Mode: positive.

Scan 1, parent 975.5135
[109.029,24%] (C6H5O2+) | [127.038,11%] (C6H7O3+) | [141.018,20%] (C6H5O4+) | [145.050,18%] (C6H9O4+) | [163.061,46%] (C6H11O5+) | [169.050,33%] (C8H9O4+) | [177.040,9%] (C6H9O6+) | [219.176,8%] | [331.105,10%] | [381.314,9%] | [421.346,43%] (C30H45O+) | [422.353,13%] | [439.357,86%] (C30H47O2+) | [440.362,30%] | [457.369,100%] (C30H49O3+) | [458.371,34%] | [615.390,18%] (C36H55O8+) | [616.392,9%]
Ion C48H79O20+, likely [M+H]+ of C48H78O20; structure open. Eluted at 5.4 min.

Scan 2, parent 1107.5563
[141.019,21%] (C6H5O4+) | [159.093,13%] | [163.060,34%] (C6H11O5+) | [169.076,12%] | [321.083,12%] (C12H17O10+) | [381.320,15%] | [403.338,12%] (C30H43+) | [421.350,63%] | [422.352,22%] | [439.358,100%] (C30H47O2+) | [440.361,32%] | [457.367,38%] | [458.369,12%] | [597.372,11%] | [615.393,11%] (C36H55O8+) | [902.385,17%] | [903.384,11%] | [946.413,11%]
[M+H]+ of C53H86O24; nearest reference CC1(C)CC2C3=CCC4C5(C)CCC(OC6OC(C(=O)O)C(O)C(O)C6OC6OC(CO)C(O)C(O)C6O)C(C)(CO)C5CCC4(C)C3(C)CCC2(C)C(OC2OCC(O)C(OC3OC(CO)C(O)C(O)C3O)C2O)C1O, or a close isomer. Compound class: Lipids and lipid-like molecules > Prenol lipids. Eluted at 5.0 min.

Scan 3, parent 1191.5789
[109.029,40%] (C6H5O2+) | [127.039,29%] (C6H7O3+) | [141.017,18%] | [163.059,14%] | [169.050,100%] (C8H9O4+) | [177.042,9%] | [187.060,50%] (C8H11O5+) | [223.061,9%] (C11H11O5+) | [229.070,14%] | [247.080,72%] | [289.090,23%] | [379.121,11%] | [421.346,33%] | [422.346,10%] | [439.357,53%] (C30H47O2+) | [440.359,17%] | [457.368,26%] (C30H49O3+) | [981.505,11%] (C50H77O19+)
Ion C57H91O26+, likely [M+H]+ of C57H90O26; structure open. Class: Organooxygen compounds. Eluted at 5.0 min.

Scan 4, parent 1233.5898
[103.038,3%] | [109.028,10%] | [127.039,19%] (C6H7O3+) | [141.017,6%] | [163.060,4%] (C6H11O5+) | [169.050,32%] (C8H9O4+) | [170.055,3%] | [187.059,12%] | [211.060,7%] (C10H11O5+) | [229.071,45%] (C10H13O6+) | [230.076,6%] | [289.092,100%] (C12H17O8+) | [290.096,13%] | [421.347,8%] (C30H45O+) | [439.358,16%] (C30H47O2+) | [440.359,3%] | [457.365,14%] | [458.372,3%]
Composition C59H93O27+; not identified further. Class: Organooxygen compounds. Eluted at 5.2 min.

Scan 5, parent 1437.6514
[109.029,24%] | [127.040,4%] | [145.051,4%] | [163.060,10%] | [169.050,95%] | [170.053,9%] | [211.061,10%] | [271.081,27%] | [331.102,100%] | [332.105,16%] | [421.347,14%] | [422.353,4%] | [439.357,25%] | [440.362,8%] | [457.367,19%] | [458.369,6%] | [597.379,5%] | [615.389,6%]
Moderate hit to soyasaponin Ab, C12=CCC3C4(C)CCC(OC5OC(C(=O)O)C(O)C(O)C5OC5OC(CO)C(O)C(O)C5OC5OC(CO)C(O)C(O)C5O)C(C)(CO)C4CCC3(C)C1(C)CCC1(C)C2CC(C)(C)C(O)C1OC1OCC(O)C(OC2OC(COC(C)=O)C(OC(C)=O)C(OC(C)=O)C2OC(C)=O)C1O; C67H104O33 as [M+H]+. The formula is firmer than the structure. Compound class: Lipids and lipid-like molecules / Prenol lipids. Eluted at 5.4 min.

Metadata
Source given for the study: food metagenome
Mass spectrometer: maXis
Extract: methanol
Method: C18 RP-UHPLC maXis positive
Material: peanut powder with amylase
Project: Peanut powders and RUSF
Tags: food
MassIVE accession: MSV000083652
